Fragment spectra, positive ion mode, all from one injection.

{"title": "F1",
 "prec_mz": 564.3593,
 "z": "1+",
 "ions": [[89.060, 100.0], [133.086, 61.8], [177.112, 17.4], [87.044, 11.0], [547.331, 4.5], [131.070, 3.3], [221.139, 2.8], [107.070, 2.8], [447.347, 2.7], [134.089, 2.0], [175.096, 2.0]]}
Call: Level 2: dodecaethylene glycol | C24H50O13 | [M+NH4]+ | OCCOCCOCCOCCOCCOCCOCCOCCOCCOCCOCCOCCO. It comes off at 177 s.
Peaks:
m/z 87.044 C4H7O2+
m/z 89.060 C4H9O2+
m/z 131.070 C6H11O3+
m/z 133.086 C6H13O3+
m/z 175.096 C8H15O4+
m/z 177.112 C8H17O4+
m/z 221.139 C10H21O5+
m/z 547.331 C24H51O13+ (NH3 lost)

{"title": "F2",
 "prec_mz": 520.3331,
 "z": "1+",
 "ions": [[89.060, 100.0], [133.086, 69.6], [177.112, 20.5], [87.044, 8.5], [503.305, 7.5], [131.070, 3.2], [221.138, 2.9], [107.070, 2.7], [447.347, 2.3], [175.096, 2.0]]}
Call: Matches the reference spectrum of undecaethylene glycol. Formula C22H46O12, ion [M+NH4]+, structure OCCOCCOCCOCCOCCOCCOCCOCCOCCOCCOCCO. It comes off at 172 s.
Peaks:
m/z 87.044 C4H7O2+
m/z 89.060 C4H9O2+
m/z 131.070 C6H11O3+
m/z 133.086 C6H13O3+
m/z 175.096 C8H15O4+
m/z 177.112 C8H17O4+
m/z 221.138 C10H21O5+
m/z 503.305 C22H47O12+ (NH3 lost)

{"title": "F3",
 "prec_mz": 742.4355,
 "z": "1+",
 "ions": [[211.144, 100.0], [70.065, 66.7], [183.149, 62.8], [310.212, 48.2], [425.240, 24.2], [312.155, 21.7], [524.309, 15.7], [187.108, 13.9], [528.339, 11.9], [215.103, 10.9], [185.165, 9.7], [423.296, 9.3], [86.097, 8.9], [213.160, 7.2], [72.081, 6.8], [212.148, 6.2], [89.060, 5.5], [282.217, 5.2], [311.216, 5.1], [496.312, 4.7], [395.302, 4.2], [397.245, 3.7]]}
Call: Ion C34H60N7O11+, likely [M+H]+ of C34H59N7O11; structure open. It comes off at 194 s.
Peaks:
m/z 70.065 C4H8N+
m/z 72.081 C4H10N+
m/z 86.097 C5H12N+
m/z 89.060 C4H9O2+
m/z 183.149 C10H19N2O+
m/z 185.165 C10H21N2O+
m/z 187.108 C8H15N2O3+
m/z 211.144 C11H19N2O2+
m/z 213.160 C11H21N2O2+
m/z 215.103 C9H15N2O4+
m/z 282.217 C15H28N3O2+
m/z 310.212 C16H28N3O3+
m/z 312.155 C14H22N3O5+
m/z 395.302 C21H39N4O3+

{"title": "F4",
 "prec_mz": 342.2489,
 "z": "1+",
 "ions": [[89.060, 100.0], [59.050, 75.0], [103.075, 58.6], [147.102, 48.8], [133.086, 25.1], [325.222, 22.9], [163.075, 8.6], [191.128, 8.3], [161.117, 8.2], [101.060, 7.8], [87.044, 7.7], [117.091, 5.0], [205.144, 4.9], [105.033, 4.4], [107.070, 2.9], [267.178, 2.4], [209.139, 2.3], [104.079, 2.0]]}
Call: Ion C15H36NO7+, likely [M+NH4]+ of C15H32O7; structure open. It comes off at 174 s.
Peaks:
m/z 59.050 C3H7O+
m/z 87.044 C4H7O2+
m/z 89.060 C4H9O2+
m/z 101.060 C5H9O2+
m/z 103.075 C5H11O2+
m/z 105.033 C7H5O+
m/z 117.091 C6H13O2+
m/z 133.086 C6H13O3+
m/z 147.102 C7H15O3+
m/z 161.117 C8H17O3+
m/z 163.075 C10H11O2+
m/z 325.222 C15H33O7+ (NH3 lost)
Possible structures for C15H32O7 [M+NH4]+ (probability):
CCOCCOCCOCCOCCOCCOCCOC 0.11
COCCOCCCOCCOCCOCCOCCOC (in silico) 0.08
OCCCOCCCOCCCOCCOCCOCCO (in silico) 0.03
other 0.78

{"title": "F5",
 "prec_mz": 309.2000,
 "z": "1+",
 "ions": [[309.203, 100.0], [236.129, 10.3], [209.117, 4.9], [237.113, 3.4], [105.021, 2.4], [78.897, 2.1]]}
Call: No confident match or formula. It comes off at 279 s.

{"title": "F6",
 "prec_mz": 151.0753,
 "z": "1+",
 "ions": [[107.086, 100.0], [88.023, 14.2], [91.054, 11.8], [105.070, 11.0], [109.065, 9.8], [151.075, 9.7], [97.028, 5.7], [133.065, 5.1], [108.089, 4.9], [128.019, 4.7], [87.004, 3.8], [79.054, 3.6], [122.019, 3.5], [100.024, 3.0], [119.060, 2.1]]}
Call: Ion C9H11O2+, likely [M+H]+ of C9H10O2; structure open. It comes off at 247 s.
Peaks:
m/z 91.054 C7H7+ (C2H4O2 lost)
m/z 97.028 C5H5O2+ (C4H6 lost)
m/z 105.070 C8H9+ (CH2O2 lost)
m/z 107.086 C8H11+ (CO2 lost)
m/z 109.065 C7H9O+ (C2H2O lost)
m/z 133.065 C9H9O+ (H2O lost)
m/z 151.075 precursor
Possible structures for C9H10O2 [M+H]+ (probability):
3,4-Dimethylbenzoic acid, Cc1ccc(C(=O)O)cc1C 0.21
2,3-dimethylbenzoic acid, Cc1cccc(C(=O)O)c1C 0.08
3,5-dimethylbenzoic acid, Cc1cc(C)cc(C(=O)O)c1 0.08
2,4-dimethylbenzoic acid, Cc1ccc(C(=O)O)c(C)c1 0.05
other 0.58

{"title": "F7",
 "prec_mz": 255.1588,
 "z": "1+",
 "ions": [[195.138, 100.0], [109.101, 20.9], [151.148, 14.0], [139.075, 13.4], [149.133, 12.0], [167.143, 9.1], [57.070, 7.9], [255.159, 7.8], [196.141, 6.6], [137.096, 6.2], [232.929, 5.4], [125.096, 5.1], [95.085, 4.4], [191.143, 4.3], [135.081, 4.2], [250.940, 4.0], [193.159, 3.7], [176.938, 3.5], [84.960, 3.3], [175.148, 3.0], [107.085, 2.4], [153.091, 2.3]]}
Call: The ion is C14H23O4+. It comes off at 281 s.
Peaks:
m/z 57.070 C4H9+
m/z 95.085 C7H11+
m/z 109.101 C8H13+
m/z 125.096 C8H13O+
m/z 135.081 C9H11O+
m/z 137.096 C9H13O+
m/z 139.075 C8H11O2+
m/z 149.133 C11H17+
m/z 151.148 C11H19+
m/z 167.143 C11H19O+ (C3H4O3 lost)
m/z 191.143 C13H19O+ (CH2O2 + H2O lost)
m/z 195.138 C12H19O2+ (C2H4O2 lost)
m/z 255.159 precursor

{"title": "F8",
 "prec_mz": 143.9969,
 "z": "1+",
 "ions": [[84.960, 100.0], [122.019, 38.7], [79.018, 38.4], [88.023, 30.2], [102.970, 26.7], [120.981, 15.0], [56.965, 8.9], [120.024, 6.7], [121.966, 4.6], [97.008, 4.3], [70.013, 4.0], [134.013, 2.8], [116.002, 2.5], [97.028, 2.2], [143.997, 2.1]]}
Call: Not annotated. It comes off at 187 s.

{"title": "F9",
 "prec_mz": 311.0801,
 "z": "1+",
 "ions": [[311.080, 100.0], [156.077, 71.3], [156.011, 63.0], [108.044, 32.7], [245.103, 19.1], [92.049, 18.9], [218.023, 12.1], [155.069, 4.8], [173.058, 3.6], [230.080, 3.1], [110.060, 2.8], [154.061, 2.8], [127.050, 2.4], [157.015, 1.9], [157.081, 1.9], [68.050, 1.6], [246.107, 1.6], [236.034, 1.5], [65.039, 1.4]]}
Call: [M+H]+, C12H14N4O4S, COc1cc(NS(=O)(=O)c2ccc(N)cc2)nc(OC)n1, Sulfadimethoxine [level 2] Alternative with the same formula: Sulfadoxine (COc1ncnc(NS(=O)(=O)c2ccc(N)cc2)c1OC). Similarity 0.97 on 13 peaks. It comes off at 215 s.
Peaks:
m/z 65.039 C5H5+
m/z 92.049 C6H6N+
m/z 108.044 C6H6NO+
m/z 110.060 C6H8NO+
m/z 127.050 C5H7N2O2+
m/z 154.061 C6H8N3O2+
m/z 156.011 C6H6NO2S+
m/z 156.077 C6H10N3O2+
m/z 218.023 C6H8N3O4S+ (C6H7N lost)
m/z 245.103 C12H13N4O2+ (H2O2S lost)
m/z 311.080 precursor

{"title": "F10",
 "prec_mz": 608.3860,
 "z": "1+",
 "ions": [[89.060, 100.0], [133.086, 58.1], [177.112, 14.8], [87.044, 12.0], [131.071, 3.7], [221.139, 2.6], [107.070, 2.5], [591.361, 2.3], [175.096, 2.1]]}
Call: [M+NH4]+ of C26H54O14. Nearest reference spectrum HO-PEG13-OH, C(COCCOCCOCCOCCOCCOCCOCCOCCOCCOCCOCCO)OCCO; the fit is partial, so an isomer is as likely. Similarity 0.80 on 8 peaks. It comes off at 182 s.
Peaks:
m/z 87.044 C4H7O2+
m/z 89.060 C4H9O2+
m/z 133.086 C6H13O3+
m/z 177.112 C8H17O4+
m/z 221.139 C10H21O5+

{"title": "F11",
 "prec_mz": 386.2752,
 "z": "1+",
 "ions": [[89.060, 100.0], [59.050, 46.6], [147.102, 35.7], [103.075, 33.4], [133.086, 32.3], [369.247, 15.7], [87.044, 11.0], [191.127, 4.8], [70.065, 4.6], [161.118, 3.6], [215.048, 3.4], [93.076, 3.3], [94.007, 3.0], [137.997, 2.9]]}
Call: Ion C17H40NO8+, likely [M+NH4]+ of C17H36O8; structure open. It comes off at 181 s.
Peaks:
m/z 59.050 C3H7O+
m/z 87.044 C4H7O2+
m/z 89.060 C4H9O2+
m/z 103.075 C5H11O2+
m/z 133.086 C6H13O3+
m/z 147.102 C7H15O3+
m/z 191.127 C9H19O4+
m/z 369.247 C17H37O8+ (NH3 lost)

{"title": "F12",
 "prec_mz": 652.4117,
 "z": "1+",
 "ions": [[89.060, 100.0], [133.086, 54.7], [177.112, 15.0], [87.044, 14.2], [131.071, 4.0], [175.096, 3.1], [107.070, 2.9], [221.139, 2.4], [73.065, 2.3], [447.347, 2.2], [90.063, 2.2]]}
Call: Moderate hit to HO-PEG14-OH, OCCOCCOCCOCCOCCOCCOCCOCCOCCOCCOCCOCCOCCOCCO; C28H58O15 as [M+NH4]+. The formula is firmer than the structure. It comes off at 186 s.
Peaks:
m/z 73.065 C4H9O+
m/z 87.044 C4H7O2+
m/z 89.060 C4H9O2+
m/z 131.071 C6H11O3+
m/z 133.086 C6H13O3+
m/z 175.096 C8H15O4+
m/z 177.112 C8H17O4+
m/z 221.139 C10H21O5+

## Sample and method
Sample origin: Homo sapiens
Instrument: Q Exactive
Preparation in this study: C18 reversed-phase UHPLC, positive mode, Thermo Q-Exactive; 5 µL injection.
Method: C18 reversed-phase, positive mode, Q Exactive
Time: 16:00
Dataset: SEED - - part 1 Jan 2018
Accession: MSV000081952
